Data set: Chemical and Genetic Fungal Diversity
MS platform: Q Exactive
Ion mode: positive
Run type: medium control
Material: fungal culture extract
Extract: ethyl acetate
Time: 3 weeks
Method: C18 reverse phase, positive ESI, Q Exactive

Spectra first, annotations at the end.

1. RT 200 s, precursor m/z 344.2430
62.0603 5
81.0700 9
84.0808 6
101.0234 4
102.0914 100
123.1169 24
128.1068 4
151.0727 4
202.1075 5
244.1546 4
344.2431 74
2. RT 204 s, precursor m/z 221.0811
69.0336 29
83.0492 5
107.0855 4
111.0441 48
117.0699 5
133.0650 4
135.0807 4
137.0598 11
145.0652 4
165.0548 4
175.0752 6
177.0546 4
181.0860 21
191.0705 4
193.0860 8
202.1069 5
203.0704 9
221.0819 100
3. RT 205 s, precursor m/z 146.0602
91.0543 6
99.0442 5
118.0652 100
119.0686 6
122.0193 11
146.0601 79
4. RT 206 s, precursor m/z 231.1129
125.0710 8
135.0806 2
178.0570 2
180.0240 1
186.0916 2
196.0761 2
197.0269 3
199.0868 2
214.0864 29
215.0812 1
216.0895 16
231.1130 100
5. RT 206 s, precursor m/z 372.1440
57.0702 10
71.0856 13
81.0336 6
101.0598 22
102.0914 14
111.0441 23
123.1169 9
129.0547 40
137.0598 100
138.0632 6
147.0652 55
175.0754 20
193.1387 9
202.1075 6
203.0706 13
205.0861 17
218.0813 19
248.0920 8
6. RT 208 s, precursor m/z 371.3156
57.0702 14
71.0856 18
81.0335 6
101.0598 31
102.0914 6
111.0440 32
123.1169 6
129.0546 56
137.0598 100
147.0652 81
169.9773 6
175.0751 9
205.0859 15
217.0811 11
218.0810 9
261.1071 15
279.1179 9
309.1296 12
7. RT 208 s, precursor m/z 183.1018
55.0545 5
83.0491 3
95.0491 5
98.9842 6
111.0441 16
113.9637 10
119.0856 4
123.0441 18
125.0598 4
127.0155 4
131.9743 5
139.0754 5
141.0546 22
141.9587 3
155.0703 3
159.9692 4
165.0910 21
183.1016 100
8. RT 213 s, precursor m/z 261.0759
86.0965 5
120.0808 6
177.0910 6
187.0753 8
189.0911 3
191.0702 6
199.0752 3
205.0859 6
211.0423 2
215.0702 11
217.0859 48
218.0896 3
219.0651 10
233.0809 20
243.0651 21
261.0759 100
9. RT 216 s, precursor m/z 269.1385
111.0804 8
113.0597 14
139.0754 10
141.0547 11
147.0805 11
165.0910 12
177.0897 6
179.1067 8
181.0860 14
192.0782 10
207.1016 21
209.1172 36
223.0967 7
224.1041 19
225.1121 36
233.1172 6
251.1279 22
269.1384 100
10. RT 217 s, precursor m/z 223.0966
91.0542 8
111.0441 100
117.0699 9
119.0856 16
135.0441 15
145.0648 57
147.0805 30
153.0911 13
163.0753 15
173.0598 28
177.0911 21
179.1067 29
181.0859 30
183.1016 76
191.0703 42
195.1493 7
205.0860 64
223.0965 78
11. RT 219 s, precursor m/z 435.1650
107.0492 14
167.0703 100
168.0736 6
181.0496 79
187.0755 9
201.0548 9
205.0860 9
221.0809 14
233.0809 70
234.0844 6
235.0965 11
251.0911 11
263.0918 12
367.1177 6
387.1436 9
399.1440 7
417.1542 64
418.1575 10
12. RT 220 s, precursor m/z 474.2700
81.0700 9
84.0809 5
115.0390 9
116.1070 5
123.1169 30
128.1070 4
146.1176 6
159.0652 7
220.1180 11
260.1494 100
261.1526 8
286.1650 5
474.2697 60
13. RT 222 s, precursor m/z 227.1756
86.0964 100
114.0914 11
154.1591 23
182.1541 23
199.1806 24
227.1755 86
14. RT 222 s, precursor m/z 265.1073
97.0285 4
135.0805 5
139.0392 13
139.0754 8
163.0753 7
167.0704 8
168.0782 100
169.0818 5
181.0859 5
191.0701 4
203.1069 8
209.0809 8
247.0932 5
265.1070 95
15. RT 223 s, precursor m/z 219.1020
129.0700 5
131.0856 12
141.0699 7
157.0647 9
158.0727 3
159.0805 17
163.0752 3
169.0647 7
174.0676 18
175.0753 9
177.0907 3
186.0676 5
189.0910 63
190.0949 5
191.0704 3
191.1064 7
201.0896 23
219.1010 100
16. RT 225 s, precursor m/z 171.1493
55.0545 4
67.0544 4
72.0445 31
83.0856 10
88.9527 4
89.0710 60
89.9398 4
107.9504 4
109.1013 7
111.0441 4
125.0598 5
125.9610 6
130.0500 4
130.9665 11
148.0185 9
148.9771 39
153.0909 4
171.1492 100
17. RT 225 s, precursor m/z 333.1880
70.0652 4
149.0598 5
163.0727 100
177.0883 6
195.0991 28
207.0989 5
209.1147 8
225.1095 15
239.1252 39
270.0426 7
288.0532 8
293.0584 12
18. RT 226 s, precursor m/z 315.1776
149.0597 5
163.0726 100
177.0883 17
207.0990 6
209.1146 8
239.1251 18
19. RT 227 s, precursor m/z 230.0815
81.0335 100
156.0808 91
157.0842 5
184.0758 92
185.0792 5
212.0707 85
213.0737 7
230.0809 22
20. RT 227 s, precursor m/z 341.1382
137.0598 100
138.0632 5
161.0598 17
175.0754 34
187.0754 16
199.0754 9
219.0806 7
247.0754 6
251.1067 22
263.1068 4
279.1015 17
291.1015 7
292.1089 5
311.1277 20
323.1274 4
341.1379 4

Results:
1 (344.2430): Likely formula C18H33NO5 ([M+H]+, ion C18H34NO5+). Likely class: Fatty Acyls.
Candidates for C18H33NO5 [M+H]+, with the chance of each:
  CCCOC(=O)CCC(=O)OC1CC(C)(C)N(CCO)C(C)(C)C1 (in silico) 0.07
  CC(C)OC(=O)CCC(=O)OC1CC(C)(C)N(CCO)C(C)(C)C1 (in silico) 0.04
  none of these 0.89
Fragment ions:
  62.0603 C2H8NO+
  81.0700 C6H9+
  84.0808 C5H10N+
  101.0234 C4H5O3+
  102.0914 C5H12NO+
  123.1169 C9H15+
  128.1068 C7H14NO+
  202.1075 C9H16NO4+
  244.1546 C12H22NO4+
  344.2431 C18H34NO5+ (precursor)
2 (221.0811): The ion is C12H13O4+.
Fragment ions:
  69.0336 C4H5O+
  83.0492 C5H7O+
  107.0855 C8H11+
  111.0441 C6H7O2+
  117.0699 C9H9+
  133.0650 C9H9O+ (C3H4O3 lost)
  135.0807 C9H11O+ (C3H2O3 lost)
  137.0598 C8H9O2+ (C4H4O2 lost)
  145.0652 C10H9O+ (C2H4O3 lost)
  165.0548 C9H9O3+ (C3H4O lost)
  175.0752 C11H11O2+ (CH2O2 lost)
  177.0546 C10H9O3+ (C2H4O lost)
  191.0705 C11H11O3+ (CH2O lost)
  193.0860 C11H13O3+ (CO lost)
  203.0704 C12H11O3+ (H2O lost)
  221.0819 C12H13O4+ (precursor)
3 (146.0602): The ion is C9H8NO+. Likely class: Indoles and derivatives.
Fragment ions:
  91.0543 C7H7+ (C2HNO lost)
  118.0652 C8H8N+ (CO lost)
  146.0601 C9H8NO+ (precursor)
4 (231.1129): Likely formula C13H14N2O2 ([M+H]+, ion C13H15N2O2+). Likely class: Organooxygen compounds.
Fragment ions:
  125.0710 C6H9N2O+
  135.0806 C9H11O+ (C4H4N2O lost)
  186.0916 C12H12NO+ (CH3NO lost)
  196.0761 C13H10NO+ (H2O + NH3 lost)
  199.0868 C12H11N2O+ (CH4O lost)
  214.0864 C13H12NO2+ (NH3 lost)
  215.0812 C12H11N2O2+ (CH4 lost)
  216.0895 C12H12N2O2+•
  231.1130 C13H15N2O2+ (precursor)
5 (372.1440): Precursor ion composition C20H22NO6+; no structure assigned.
Fragment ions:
  57.0702 C4H9+
  71.0856 C5H11+
  81.0336 C5H5O+
  101.0598 C5H9O2+
  102.0914 C5H12NO+
  111.0441 C6H7O2+
  123.1169 C9H15+
  129.0547 C6H9O3+
  137.0598 C8H9O2+
  147.0652 C6H11O4+
  175.0754 C11H11O2+
  202.1075 C9H16NO4+
  203.0706 C12H11O3+
  205.0861 C12H13O3+
  218.0813 C12H12NO3+
  248.0920 C13H14NO4+
6 (371.3156): The ion is C22H43O4+.
Fragment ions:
  57.0702 C4H9+
  71.0856 C5H11+
  81.0335 C5H5O+
  101.0598 C5H9O2+
  111.0440 C6H7O2+
  123.1169 C9H15+
  129.0546 C6H9O3+
  137.0598 C8H9O2+
  147.0652 C6H11O4+
7 (183.1018): The ion is C10H15O3+.
Fragment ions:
  55.0545 C4H7+
  83.0491 C5H7O+
  95.0491 C6H7O+ (C4H8O2 lost)
  111.0441 C6H7O2+ (C4H8O lost)
  119.0856 C9H11+ (CH2O2 + H2O lost)
  123.0441 C7H7O2+ (C3H8O lost)
  125.0598 C7H9O2+ (C3H6O lost)
  139.0754 C8H11O2+ (C2H4O lost)
  141.0546 C7H9O3+ (C3H6 lost)
  155.0703 C8H11O3+ (C2H4 lost)
  165.0910 C10H13O2+ (H2O lost)
  183.1016 C10H15O3+ (precursor)
8 (261.0759): Level 4: C14H12O5 | [M+H]+.
Fragment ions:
  177.0910 C11H13O2+ (C3O3 lost)
  187.0753 C12H11O2+ (C2H2O3 lost)
  189.0911 C12H13O2+ (C2O3 lost)
  191.0702 C11H11O3+ (C3H2O2 lost)
  199.0752 C13H11O2+ (CH2O3 lost)
  205.0859 C12H13O3+ (C2O2 lost)
  215.0702 C13H11O3+ (CH2O2 lost)
  217.0859 C13H13O3+ (CO2 lost)
  219.0651 C12H11O4+ (C2H2O lost)
  233.0809 C13H13O4+ (CO lost)
  243.0651 C14H11O4+ (H2O lost)
  261.0759 C14H13O5+ (precursor)
9 (269.1385): The ion is C14H21O5+.
Fragment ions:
  111.0804 C7H11O+
  113.0597 C6H9O2+
  139.0754 C8H11O2+
  141.0547 C7H9O3+
  147.0805 C10H11O+
  165.0910 C10H13O2+
  179.1067 C11H15O2+ (C3H6O3 lost)
  181.0860 C10H13O3+ (C4H8O2 lost)
  192.0782 C11H12O3+•
  207.1016 C12H15O3+ (C2H6O2 lost)
  209.1172 C12H17O3+ (C2H4O2 lost)
  223.0967 C12H15O4+ (C2H6O lost)
  224.1041 C12H16O4+•
  225.1121 C12H17O4+ (C2H4O lost)
  233.1172 C14H17O3+ (2 H2O lost)
  251.1279 C14H19O4+ (H2O lost)
  269.1384 C14H21O5+ (precursor)
10 (223.0966): The ion is C12H15O4+.
Fragment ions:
  91.0542 C7H7+
  111.0441 C6H7O2+
  117.0699 C9H9+
  119.0856 C9H11+
  135.0441 C8H7O2+ (C4H8O2 lost)
  145.0648 C10H9O+ (C2H6O3 lost)
  147.0805 C10H11O+ (C2H4O3 lost)
  153.0911 C9H13O2+ (C3H2O2 lost)
  163.0753 C10H11O2+ (C2H4O2 lost)
  173.0598 C11H9O2+ (CH6O2 lost)
  177.0911 C11H13O2+ (CH2O2 lost)
  179.1067 C11H15O2+ (CO2 lost)
  181.0859 C10H13O3+ (C2H2O lost)
  191.0703 C11H11O3+ (CH4O lost)
  205.0860 C12H13O3+ (H2O lost)
  223.0965 C12H15O4+ (precursor)
11 (435.1650): Likely formula C22H26O9 ([M+H]+, ion C22H27O9+). Likely class: Furanoid lignans.
Candidates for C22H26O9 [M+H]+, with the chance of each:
  Ciwujiatone, COc1cc(C(=O)C2COC(c3cc(OC)c(O)c(OC)c3)C2CO)cc(OC)c1O 0.45
  COc1cc(C2OCC3C2COC3(O)c2cc(OC)c(O)c(OC)c2)cc(OC)c1O (in silico) 0.03
  none of these 0.52
Fragment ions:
  107.0492 C7H7O+
  167.0703 C9H11O3+
  181.0496 C9H9O4+
  187.0755 C12H11O2+
  201.0548 C12H9O3+
  205.0860 C12H13O3+
  221.0809 C12H13O4+
  233.0809 C13H13O4+
  235.0965 C13H15O4+
  251.0911 C13H15O5+
  263.0918 C14H15O5+
  367.1177 C21H19O6+ (CH8O3 lost)
  387.1436 C21H23O7+ (CH4O2 lost)
  399.1440 C22H23O7+ (2 H2O lost)
  417.1542 C22H25O8+ (H2O lost)
12 (474.2700): Likely formula C23H39NO9 ([M+H]+, ion C23H40NO9+). Likely class: Carboxylic acids and derivatives.
Candidates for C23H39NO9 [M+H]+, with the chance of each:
  COC(=O)CCC(=O)OCCOCCN1C(C)(C)CC(OC(=O)CCC(=O)OC)CC1(C)C (in silico) 0.22
  none of these 0.78
Fragment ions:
  81.0700 C6H9+
  84.0809 C5H10N+
  115.0390 C5H7O3+
  116.1070 C6H14NO+
  123.1169 C9H15+
  128.1070 C7H14NO+
  146.1176 C7H16NO2+
  159.0652 C7H11O4+
  220.1180 C9H18NO5+
  260.1494 C12H22NO5+
  286.1650 C14H24NO5+
  474.2697 C23H40NO9+ (precursor)
13 (227.1756): The ion is C12H23N2O2+. Likely class: Carboxylic acids and derivatives.
Fragment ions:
  86.0964 C5H12N+
  114.0914 C6H12NO+
  154.1591 C10H20N+ (C2H3NO2 lost)
  182.1541 C11H20NO+ (CH3NO lost)
  199.1806 C11H23N2O+ (CO lost)
  227.1755 C12H23N2O2+ (precursor)
14 (265.1073): The ion is C14H17O5+.
Fragment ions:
  97.0285 C5H5O2+
  135.0805 C9H11O+
  139.0392 C7H7O3+
  139.0754 C8H11O2+
  163.0753 C10H11O2+
  167.0704 C9H11O3+ (C5H6O2 lost)
  168.0782 C9H12O3+•
  181.0859 C10H13O3+ (C4H4O2 lost)
  191.0701 C11H11O3+ (C3H6O2 lost)
  203.1069 C13H15O2+ (CH2O3 lost)
  209.0809 C11H13O4+ (C3H4O lost)
  265.1070 C14H17O5+ (precursor)
15 (219.1020): The ion is C13H15O3+.
Fragment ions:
  129.0700 C10H9+ (C3H6O3 lost)
  131.0856 C10H11+ (C3H4O3 lost)
  141.0699 C11H9+ (C2H6O3 lost)
  157.0647 C11H9O+ (C2H6O2 lost)
  159.0805 C11H11O+ (C2H4O2 lost)
  163.0752 C10H11O2+ (C3H4O lost)
  169.0647 C12H9O+ (CH6O2 lost)
  174.0676 C11H10O2+•
  175.0753 C11H11O2+ (C2H4O lost)
  177.0907 C11H13O2+ (C2H2O lost)
  189.0910 C12H13O2+ (CH2O lost)
  191.0704 C11H11O3+ (C2H4 lost)
  191.1064 C12H15O2+ (CO lost)
  219.1010 C13H15O3+ (precursor)
16 (171.1493): The ion is C9H19N2O+.
Candidates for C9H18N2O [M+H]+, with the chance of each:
  3-Cyclohexyl-1,1-dimethylurea, CN(C)C(=O)NC1CCCCC1 0.18
  none of these 0.82
Fragment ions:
  55.0545 C4H7+
  67.0544 C5H7+
  72.0445 C3H6NO+ (C6H13N lost)
  83.0856 C6H11+ (C3H8N2O lost)
  89.0710 C3H9N2O+ (C6H10 lost)
  109.1013 C8H13+ (CH6N2O lost)
  171.1492 C9H19N2O+ (precursor)
17 (333.1880): Likely formula C12H24N6O5 ([M+H]+, ion C12H25N6O5+).
Candidates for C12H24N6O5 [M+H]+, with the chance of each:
  COCN(COC)c1nc(NCO)nc(N(COC)COC)n1 0.47
  COCNc1nc(N(CO)COC)nc(N(COC)COC)n1 0.30
  none of these 0.23
Fragment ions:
  70.0652 C4H8N+
  163.0727 C6H7N6+
  177.0883 C7H9N6+
  239.1252 C9H15N6O2+ (C3H10O3 lost)
18 (315.1776): The ion is C12H23N6O4+. This ion alone may not settle the call.
Fragment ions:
  163.0726 C6H7N6+
  209.1146 C8H13N6O+
  239.1251 C9H15N6O2+ (C3H8O2 lost)
19 (230.0815): Level 4: C13H11NO3 | [M+H]+.
Fragment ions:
  81.0335 C5H5O+
  156.0808 C11H10N+ (C2H2O3 lost)
  184.0758 C12H10NO+ (CH2O2 lost)
  212.0707 C13H10NO2+ (H2O lost)
  230.0809 C13H12NO3+ (precursor)
20 (341.1382): The ion is C20H21O5+.
Fragment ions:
  137.0598 C8H9O2+
  161.0598 C10H9O2+
  175.0754 C11H11O2+
  187.0754 C12H11O2+
  199.0754 C13H11O2+
  219.0806 C16H11O+
  247.0754 C17H11O2+ (C3H10O3 lost)
  251.1067 C17H15O2+ (C3H6O3 lost)
  263.1068 C18H15O2+ (C2H6O3 lost)
  279.1015 C18H15O3+ (C2H6O2 lost)
  291.1015 C19H15O3+ (CH6O2 lost)
  311.1277 C19H19O4+ (CH2O lost)
  323.1274 C20H19O4+ (H2O lost)
  341.1379 C20H21O5+ (precursor)
